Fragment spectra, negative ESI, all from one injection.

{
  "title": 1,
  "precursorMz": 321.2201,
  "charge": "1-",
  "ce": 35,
  "data": [[209.0947, 100, "C8H18O4P-"], [148.9525, 6], [210.0982, 6]]
}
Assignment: Ion C16H34O4P-, likely [M-H]- of C16H35O4P; structure open. Likely class: Organic phosphoric acids and derivatives.
Structure candidates for C16H35O4P [M-H]-, most likely first: 45% Bis(2-ethylhexyl) phosphate, CCCCC(CC)COP(=O)(O)OCC(CC)CCCC; 4% dioctan-2-yl hydrogen phosphate, CCCCCCC(C)OP(=O)(O)OC(C)CCCCCC; 4% dioctyl hydrogen phosphate, CCCCCCCCOP(=O)(O)OCCCCCCCC; 47% other

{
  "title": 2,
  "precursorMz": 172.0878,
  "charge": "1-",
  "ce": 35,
  "data": [[156.0565, 100, "C9H6N3-"], [157.0649, 14, "C9H7N3-•"], [131.0613, 5, "C8H7N2-"]]
}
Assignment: Ion C10H10N3-, likely [M-H]- of C10H11N3; structure open.

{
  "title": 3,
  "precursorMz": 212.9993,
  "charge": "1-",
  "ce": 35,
  "data": [[166.9935, 100, "C3HF6O-"], [169.9139, 20], [125.8730, 14], [92.9278, 13], [123.8777, 12], [168.9892, 11], [167.9180, 8], [151.1123, 7], [118.9238, 6], [169.1229, 6]]
}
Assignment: Ion formula C4H3F6O3-; adduct and structure open.

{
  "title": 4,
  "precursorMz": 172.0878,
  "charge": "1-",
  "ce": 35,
  "data": [[156.0565, 100, "C9H6N3-"], [157.0647, 13, "C9H7N3-•"], [127.1126, 11], [131.0611, 5, "C8H7N2-"], [111.0811, 5], [130.0869, 4], [127.0760, 3]]
}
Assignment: Ion C10H10N3-, likely [M-H]- of C10H11N3; structure open.

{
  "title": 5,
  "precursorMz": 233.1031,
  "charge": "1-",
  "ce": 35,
  "data": [[115.0400, 100, "C5H7O3-"], [171.1025, 60, "C9H15O3-"], [143.1076, 10, "C8H15O2-"], [117.0556, 7, "C5H9O3-"], [160.9177, 6], [172.1058, 4], [127.1127, 4], [116.0433, 3]]
}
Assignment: Ion C10H17O6-, likely [M-H]- of C10H18O6; structure open.
Structure candidates for C10H18O6 [M-H]-, most likely first: 43% 2,3-dihydroxy-2,3-di(propan-2-yl)butanedioic acid, CC(C)C(O)(C(=O)O)C(O)(C(=O)O)C(C)C; 8% 2,3-dihydroxy-2,3-dipropylbutanedioic acid, CCCC(O)(C(=O)O)C(O)(CCC)C(=O)O; 49% other

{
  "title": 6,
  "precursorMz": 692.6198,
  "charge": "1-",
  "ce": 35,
  "data": [[646.6132, 100, "C42H80NO3-"], [647.6165, 31], [647.3820, 4]]
}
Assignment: Ion formula C43H82NO5-; adduct and structure open.

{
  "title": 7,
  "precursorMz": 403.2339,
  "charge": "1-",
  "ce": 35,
  "data": [[385.2226, 100, "C20H33O7-"], [145.0503, 58, "C6H9O4-"], [153.0554, 23, "C8H9O3-"], [183.0660, 19, "C9H11O4-"], [386.2260, 12], [139.0761, 10, "C8H11O2-"], [171.0659, 9, "C8H11O4-"], [201.0764, 9, "C9H13O5-"], [189.0764, 8, "C8H13O5-"], [367.2121, 8, "C20H31O6-"]]
}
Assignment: Ion C20H35O8-, likely [M-H]- of C20H36O8; structure open. Likely class: Fatty Acyls.

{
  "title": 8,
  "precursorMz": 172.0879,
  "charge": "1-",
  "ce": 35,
  "data": [[156.0565, 100, "C9H6N3-"], [157.0649, 14, "C9H7N3-•"], [128.8778, 13], [131.0611, 5, "C8H7N2-"], [111.0812, 5]]
}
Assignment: Ion C10H10N3-, likely [M-H]- of C10H11N3; structure open.

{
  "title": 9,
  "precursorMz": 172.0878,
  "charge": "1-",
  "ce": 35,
  "data": [[156.0564, 100, "C9H6N3-"], [157.0649, 13, "C9H7N3-•"], [131.0612, 5, "C8H7N2-"]]
}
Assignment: Ion C10H10N3-, likely [M-H]- of C10H11N3; structure open.

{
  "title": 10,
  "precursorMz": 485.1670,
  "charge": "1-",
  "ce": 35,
  "data": [[309.1342, 100, "C16H21O6-"], [233.1183, 25, "C14H17O3-"], [175.0249, 14, "C6H7O6-"], [310.1376, 13], [265.1446, 12, "C15H21O4-"], [277.1081, 11, "C15H17O5-"], [250.1211, 5], [218.0948, 5], [467.1555, 4, "C22H27O11-"], [424.2102, 4]]
}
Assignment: Ion C22H29O12-, likely [M-H]- of C22H30O12; structure open.

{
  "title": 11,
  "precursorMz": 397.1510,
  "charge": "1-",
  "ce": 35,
  "data": [[175.0251, 100, "C6H7O6-"], [328.9031, 37], [328.9577, 36], [113.0250, 31, "C5H5O3-"], [328.9790, 23], [337.1288, 16, "C17H21O7-"], [350.9348, 15], [307.1178, 10, "C16H19O6-"], [191.1083, 8, "C12H15O2-"], [379.1399, 8, "C19H23O8-"]]
}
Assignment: Ion formula C19H25O9-; adduct and structure open.

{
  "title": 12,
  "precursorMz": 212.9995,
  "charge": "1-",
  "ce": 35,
  "data": [[166.9935, 100, "C3HF6O-"], [168.1393, 20], [125.8732, 13], [169.1232, 11], [169.9137, 9], [168.9893, 8], [186.9651, 8], [151.1126, 7], [195.1021, 7], [185.0236, 6]]
}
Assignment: Ion formula C4H3F6O3-; adduct and structure open.

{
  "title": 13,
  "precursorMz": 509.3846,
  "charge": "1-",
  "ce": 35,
  "data": [[491.3737, 100, "C30H51O5-"], [447.3844, 94, "C29H51O3-"], [449.3634, 70, "C28H49O4-"], [465.3948, 60, "C29H53O4-"], [431.3527, 57, "C28H47O3-"], [271.2283, 28, "C16H31O3-"], [448.3875, 21], [283.2645, 20, "C18H35O2-"], [492.3776, 19], [466.3976, 15]]
}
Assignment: Ion formula C30H53O6-; adduct and structure open.

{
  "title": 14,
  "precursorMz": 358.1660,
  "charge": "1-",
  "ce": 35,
  "data": [[340.1551, 100, "C20H22NO4-"], [341.1585, 14], [301.0960, 11, "C16H15NO5-•"], [284.0925, 7, "C16H14NO4-"], [194.0820, 4], [300.0834, 4], [323.1523, 4], [310.1569, 3]]
}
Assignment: Ion C20H24NO5-, likely [M-H]- of C20H25NO5; structure open.

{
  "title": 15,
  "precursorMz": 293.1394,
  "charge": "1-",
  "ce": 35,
  "data": [[145.1233, 100, "C8H17O2-"], [121.0295, 21, "C7H5O2-"], [113.0972, 6, "C7H13O-"], [143.1076, 6, "C8H15O2-"], [146.1267, 5]]
}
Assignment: Ion C16H21O5-, likely [M-H]- of C16H22O5; structure open. Likely class: Benzene and substituted derivatives.
Structure candidates for C16H22O5 [M-H]-, most likely first: 30% Mono(2-ethyl-5-hydroxyhexyl)phthalate, CCC(CCC(C)O)COC(=O)c1ccccc1C(=O)O; 70% other

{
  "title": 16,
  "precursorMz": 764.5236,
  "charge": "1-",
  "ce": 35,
  "data": [[345.2443, 100, "C22H33O3-"], [319.2287, 54, "C20H31O3-"], [436.2836, 48, "C21H43NO6P-"], [462.2989, 39, "C23H45NO6P-"], [327.2338, 30, "C22H31O2-"], [301.2178, 17, "C20H29O2-"], [343.2284, 12, "C22H31O3-"], [283.2442, 12], [303.2336, 12, "C20H31O2-"], [437.2870, 9]]
}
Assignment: Ion formula C43H75NO8P-; adduct and structure open. Likely class: Glycerophospholipids.

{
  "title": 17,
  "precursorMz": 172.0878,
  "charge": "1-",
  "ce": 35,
  "data": [[156.0565, 100, "C9H6N3-"], [157.0648, 13, "C9H7N3-•"], [127.1125, 7], [131.0612, 5, "C8H7N2-"], [111.0812, 4]]
}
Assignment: Ion C10H10N3-, likely [M-H]- of C10H11N3; structure open.

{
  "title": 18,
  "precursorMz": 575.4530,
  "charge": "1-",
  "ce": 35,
  "data": [[287.2225, 100, "C16H31O4-"], [288.2257, 13]]
}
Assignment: Ion formula C32H63O8-; adduct and structure open. Likely class: Fatty Acyls.

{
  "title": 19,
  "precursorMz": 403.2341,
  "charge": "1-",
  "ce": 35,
  "data": [[385.2226, 100, "C20H33O7-"], [145.0503, 54, "C6H9O4-"], [153.0554, 47, "C8H9O3-"], [303.1444, 36, "C14H23O7-"], [367.2125, 19, "C20H31O6-"], [221.1544, 17, "C14H21O2-"], [189.0765, 17, "C8H13O5-"], [171.0660, 16, "C8H11O4-"], [109.0655, 14, "C7H9O-"], [335.0254, 13]]
}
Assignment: Ion C20H35O8-, likely [M-H]- of C20H36O8; structure open.

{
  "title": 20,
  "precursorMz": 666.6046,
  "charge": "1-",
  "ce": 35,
  "data": [[620.5978, 100, "C40H78NO3-"], [621.6012, 24], [619.5855, 4], [367.3582, 3]]
}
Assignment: Ion formula C41H80NO5-; adduct and structure open.

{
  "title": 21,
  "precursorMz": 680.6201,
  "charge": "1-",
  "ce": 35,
  "data": [[634.6136, 100, "C41H80NO3-"], [635.6170, 28]]
}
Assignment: Ion formula C42H82NO5-; adduct and structure open. Likely class: Sphingolipids.

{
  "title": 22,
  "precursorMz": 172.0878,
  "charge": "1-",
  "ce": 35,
  "data": [[156.0565, 100, "C9H6N3-"], [157.0648, 13, "C9H7N3-•"], [131.0612, 5, "C8H7N2-"]]
}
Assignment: Ion C10H10N3-, likely [M-H]- of C10H11N3; structure open.

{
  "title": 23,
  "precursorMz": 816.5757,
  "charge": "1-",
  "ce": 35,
  "data": [[756.5535, 100, "C42H79NO8P-"], [757.5567, 28], [755.5782, 3]]
}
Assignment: Ion formula probably C44H83NO10P-.

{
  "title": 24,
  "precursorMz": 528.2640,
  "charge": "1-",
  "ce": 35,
  "data": [[448.3064, 100, "C26H42NO5-"], [449.3098, 20], [430.2960, 15, "C26H40NO4-"], [447.2942, 4], [303.2329, 4], [431.2993, 3]]
}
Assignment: Ion C26H42NO8S-, likely [M-H]- of C26H43NO8S; structure open. Likely class: Steroids and steroid derivatives.

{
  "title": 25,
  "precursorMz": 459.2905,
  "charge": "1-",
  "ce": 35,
  "data": [[283.1707, 100, "C19H23O2-"], [295.1707, 67, "C20H23O2-"], [163.1133, 19, "C11H15O-"], [284.1738, 8], [296.1739, 5]]
}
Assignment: Ion C31H39O3-, likely [M-H]- of C31H40O3; structure open. Likely class: Benzene and substituted derivatives.
Structure candidates for C31H40O3 [M-H]-, most likely first: 34% Cc1cc(Cc2cc(C)cc(C(C)(C)C)c2O)c(O)c(Cc2cc(C)cc(C(C)(C)C)c2O)c1; 4% CCCCc1cc(C)cc(Cc2cc(C)cc(Cc3cc(C)cc(CCCC)c3O)c2O)c1O; 62% other

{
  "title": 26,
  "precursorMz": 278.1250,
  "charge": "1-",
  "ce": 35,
  "data": [[158.0823, 100, "C7H12NO3-"], [189.0030, 8], [159.0858, 6], [234.1346, 5, "C10H20NO5-"], [167.0211, 4], [96.0821, 3]]
}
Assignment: Ion C11H20NO7-, likely [M-H]- of C11H21NO7; structure open. Likely class: Carboxylic acids and derivatives.
Structure candidates for C11H21NO7 [M-H]-, most likely first: 29% CC(C)C(NC(C=O)C(O)C(O)C(O)CO)C(=O)O; 18% CC(C)C(NC1OC(CO)C(O)C(O)C1O)C(=O)O; 53% other

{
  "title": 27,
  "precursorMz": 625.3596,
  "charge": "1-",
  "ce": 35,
  "data": [[449.3273, 100, "C27H45O5-"], [551.3221, 76, "C30H47O9-"], [563.3584, 40, "C32H51O8-"], [607.3481, 16, "C33H51O10-"], [450.3306, 15], [552.3253, 15], [564.3622, 8], [375.2906, 7, "C24H39O3-"], [357.2800, 6, "C24H37O2-"], [608.3522, 3]]
}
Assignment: Ion formula C33H53O11-; adduct and structure open. Likely class: Steroids and steroid derivatives.

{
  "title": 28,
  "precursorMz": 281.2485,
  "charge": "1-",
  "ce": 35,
  "data": [[281.2485, 100, "C18H33O2- precursor"], [263.2380, 22, "C18H31O-"], [96.9599, 3], [193.1345, 2], [98.9650, 2], [201.0919, 2], [201.1282, 1], [237.2220, 1, "C16H29O-"], [262.2251, 1], [263.1280, 1]]
}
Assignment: Ion C18H33O2-, likely [M-H]- of C18H34O2; structure open. Likely class: Fatty Acyls.

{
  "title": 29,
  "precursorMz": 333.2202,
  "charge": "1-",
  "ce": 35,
  "data": [[297.2432, 100, "C18H33O3-"], [316.0742, 27], [288.2048, 19], [298.2466, 14], [315.1965, 6], [289.2531, 5], [289.2167, 5], [315.2322, 3]]
}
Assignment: Ion formula C18H34ClO3-; adduct and structure open. Likely class: Fatty Acyls.
Structure candidates, most likely first: 7% FA 18:1+1O, CCCCCCCCC1OC1CCCCCCCC(=O)O as [M+Cl]-; 3% 9-Chloro-10-hydroxyoctadecanoic acid, CCCCCCCCC(O)C(Cl)CCCCCCCC(=O)O as [M-H]-; 3% CCCCCCC(O)C(Cl)CCCCCCCCCC(=O)O as [M-H]-; 87% other

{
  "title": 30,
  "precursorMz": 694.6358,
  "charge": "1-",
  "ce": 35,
  "data": [[648.6288, 100, "C42H82NO3-"], [649.6321, 30], [647.6174, 7], [634.4075, 5]]
}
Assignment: Ion formula C43H84NO5-; adduct and structure open. Likely class: Sphingolipids.

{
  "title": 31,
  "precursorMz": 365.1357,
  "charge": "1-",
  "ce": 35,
  "data": [[275.1035, 100, "C14H15N2O4-"], [203.0824, 75, "C11H11N2O2-"], [317.1139, 26, "C16H17N2O5-"], [305.1141, 10, "C15H17N2O5-"], [276.1069, 9], [204.0858, 7], [245.0930, 7, "C13H13N2O3-"], [347.1248, 5, "C17H19N2O6-"], [287.1034, 4, "C15H15N2O4-"], [297.9005, 4]]
}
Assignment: Ion formula C17H21N2O7-; adduct and structure open.
